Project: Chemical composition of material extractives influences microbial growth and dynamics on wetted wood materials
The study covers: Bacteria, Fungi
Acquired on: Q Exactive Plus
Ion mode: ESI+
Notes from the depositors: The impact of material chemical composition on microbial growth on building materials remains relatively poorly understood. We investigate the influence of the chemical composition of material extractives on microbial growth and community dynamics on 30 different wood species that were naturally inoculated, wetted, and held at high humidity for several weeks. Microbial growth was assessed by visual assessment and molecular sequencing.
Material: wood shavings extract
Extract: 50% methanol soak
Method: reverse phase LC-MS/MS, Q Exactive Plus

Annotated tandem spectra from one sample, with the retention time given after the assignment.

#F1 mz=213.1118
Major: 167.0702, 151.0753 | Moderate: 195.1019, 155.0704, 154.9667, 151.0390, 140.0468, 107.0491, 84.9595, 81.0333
Likely formula C11H16O4 ([M+H]+, ion C11H17O4+). Retention time: 7.3 min.
Assigned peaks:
195.1019 C11H15O3+
167.0702 C9H11O3+
155.0704 C8H11O3+
151.0753 C9H11O2+
151.0390 C8H7O3+
107.0491 C7H7O+
81.0333 C5H5O+

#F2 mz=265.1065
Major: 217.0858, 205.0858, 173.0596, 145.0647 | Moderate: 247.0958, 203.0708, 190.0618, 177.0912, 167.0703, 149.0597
Ion formula C14H17O5+; adduct and structure open. Retention time: 7.0 min.
Assigned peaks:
247.0958 C14H15O4+
217.0858 C13H13O3+
205.0858 C12H13O3+
203.0708 C12H11O3+
177.0912 C11H13O2+
173.0596 C11H9O2+
167.0703 C9H11O3+
149.0597 C9H9O2+
145.0647 C10H9O+

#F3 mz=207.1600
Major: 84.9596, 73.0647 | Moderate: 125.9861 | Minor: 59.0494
Likely formula C10H22O4 ([M+H]+, ion C10H23O4+). Retention time: 7.6 min.
Assigned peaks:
73.0647 C4H9O+
59.0494 C3H7O+
Ranked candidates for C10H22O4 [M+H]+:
COCC(C)OCC(C)OCC(C)O 32%
2-[2-(2-methoxypropoxy)propoxy]propan-1-ol, COC(C)COC(C)COC(C)CO 11%
2-[1-(1-methoxypropan-2-yloxy)propan-2-yloxy]propan-1-ol, COCC(C)OCC(C)OC(C)CO 4%
1-[1-(2-methoxypropoxy)propan-2-yloxy]propan-2-ol, COC(C)COCC(C)OCC(C)O 4%
something else 49%

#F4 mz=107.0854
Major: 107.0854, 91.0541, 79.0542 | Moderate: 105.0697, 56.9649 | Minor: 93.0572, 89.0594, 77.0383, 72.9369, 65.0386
Ion formula C8H11+; adduct and structure open. Retention time: 7.0 min.
Assigned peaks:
107.0854 C8H11+ precursor
91.0541 C7H7+
79.0542 C6H7+
77.0383 C6H5+
65.0386 C5H5+
Ranked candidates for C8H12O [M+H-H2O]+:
2,5-dimethylcyclohexa-2,4-dien-1-ol, CC1=CC=C(C)C(O)C1 7%
1,5-dimethylcyclohexa-2,4-dien-1-ol, CC1=CC=CC(C)(O)C1 6%
1,4-dimethylcyclohexa-2,4-dien-1-ol, CC1=CCC(C)(O)C=C1 5%
something else 82%

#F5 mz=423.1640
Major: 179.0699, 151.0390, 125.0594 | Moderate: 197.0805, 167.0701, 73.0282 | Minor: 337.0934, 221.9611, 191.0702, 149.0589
Ion formula C21H27O9+; adduct and structure open. Retention time: 7.7 min.
Assigned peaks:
337.0934 C16H17O8+
197.0805 C10H13O4+
191.0702 C11H11O3+
179.0699 C10H11O3+
167.0701 C9H11O3+
151.0390 C8H7O3+
149.0589 C9H9O2+
125.0594 C7H9O2+
73.0282 C3H5O2+

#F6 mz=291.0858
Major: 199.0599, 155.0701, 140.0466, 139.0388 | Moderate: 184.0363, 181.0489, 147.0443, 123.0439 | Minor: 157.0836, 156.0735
Likely formula C15H14O6 ([M+H]+, ion C15H15O6+). Retention time: 7.7 min.
Assigned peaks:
199.0599 C9H11O5+
181.0489 C9H9O4+
155.0701 C8H11O3+
147.0443 C9H7O2+
139.0388 C7H7O3+
123.0439 C7H7O2+
Ranked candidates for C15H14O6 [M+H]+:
epicatechin, Oc1cc(O)c2c(c1)OC(c1ccc(O)c(O)c1)C(O)C2 36%
something else 64%

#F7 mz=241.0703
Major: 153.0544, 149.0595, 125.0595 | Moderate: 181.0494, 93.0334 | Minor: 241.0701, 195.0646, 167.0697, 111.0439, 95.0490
Likely formula C11H12O6 ([M+H]+, ion C11H13O6+). Retention time: 7.5 min.
Assigned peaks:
241.0701 C11H13O6+ precursor
195.0646 C10H11O4+
181.0494 C9H9O4+
167.0697 C9H11O3+
153.0544 C8H9O3+
149.0595 C9H9O2+
125.0595 C7H9O2+
111.0439 C6H7O2+
95.0490 C6H7O+
93.0334 C6H5O+

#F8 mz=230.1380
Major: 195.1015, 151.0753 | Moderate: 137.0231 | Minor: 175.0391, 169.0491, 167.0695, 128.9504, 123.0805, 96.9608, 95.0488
Likely formula C11H16O4 ([M+NH4]+, ion C11H20NO4+). Retention time: 7.2 min.
Assigned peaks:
195.1015 C11H15O3+
167.0695 C9H11O3+
151.0753 C9H11O2+
123.0805 C8H11O+
95.0488 C6H7O+

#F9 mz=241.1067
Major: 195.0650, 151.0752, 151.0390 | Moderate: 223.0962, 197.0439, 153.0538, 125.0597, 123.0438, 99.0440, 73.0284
Likely formula C12H16O5 ([M+H]+, ion C12H17O5+). Retention time: 7.3 min.
Assigned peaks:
223.0962 C12H15O4+
197.0439 C9H9O5+
195.0650 C10H11O4+
153.0538 C8H9O3+
151.0752 C9H11O2+
151.0390 C8H7O3+
125.0597 C7H9O2+
123.0438 C7H7O2+
99.0440 C5H7O2+
73.0284 C3H5O2+

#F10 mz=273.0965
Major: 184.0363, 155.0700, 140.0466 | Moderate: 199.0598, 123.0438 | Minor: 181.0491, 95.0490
Likely formula C12H16O7 ([M+H]+, ion C12H17O7+). Retention time: 7.6 min.
Assigned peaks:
199.0598 C9H11O5+
181.0491 C9H9O4+
155.0700 C8H11O3+
123.0438 C7H7O2+
95.0490 C6H7O+
Ranked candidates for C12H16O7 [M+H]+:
COc1cc(C(=O)O)cc(OC)c1OCC(O)CO (in silico) 13%
2,3-dihydroxypropyl 4-hydroxy-3,5-dimethoxybenzoate, COc1cc(C(=O)OCC(O)CO)cc(OC)c1O 10%
COc1cc(C(=O)OC(CO)CO)cc(OC)c1O 10%
COc1cc(C(=O)O)cc(OC)c1OC(CO)CO (in silico) 3%
something else 64%

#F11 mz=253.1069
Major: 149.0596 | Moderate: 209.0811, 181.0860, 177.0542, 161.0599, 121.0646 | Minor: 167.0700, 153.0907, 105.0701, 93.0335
Likely formula C13H16O5 ([M+H]+, ion C13H17O5+). Retention time: 7.8 min.
Assigned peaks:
209.0811 C11H13O4+
181.0860 C10H13O3+
177.0542 C10H9O3+
167.0700 C9H11O3+
161.0599 C10H9O2+
153.0907 C9H13O2+
149.0596 C9H9O2+
121.0646 C8H9O+
105.0701 C8H9+
93.0335 C6H5O+
Ranked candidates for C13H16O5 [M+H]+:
Microsphaerophthalide A, CCOCc1c(O)c(C)c(OC)c2c1COC2=O 7%
Cc1c(O)cc(CC(=O)CC(C)O)c(C=O)c1O 3%
something else 90%

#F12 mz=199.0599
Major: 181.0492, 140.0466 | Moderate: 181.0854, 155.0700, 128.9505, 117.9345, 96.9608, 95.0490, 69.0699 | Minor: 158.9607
Likely formula C9H10O5 ([M+H]+, ion C9H11O5+). Retention time: 7.7 min.
Assigned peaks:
181.0492 C9H9O4+
155.0700 C8H11O3+
95.0490 C6H7O+
69.0699 C5H9+
Ranked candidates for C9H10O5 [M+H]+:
Syringic acid, COc1cc(C(=O)O)cc(OC)c1O 16%
3-Hydroxy-4,5-dimethoxybenzoic acid, COc1cc(C(=O)O)cc(O)c1OC 14%
something else 70%
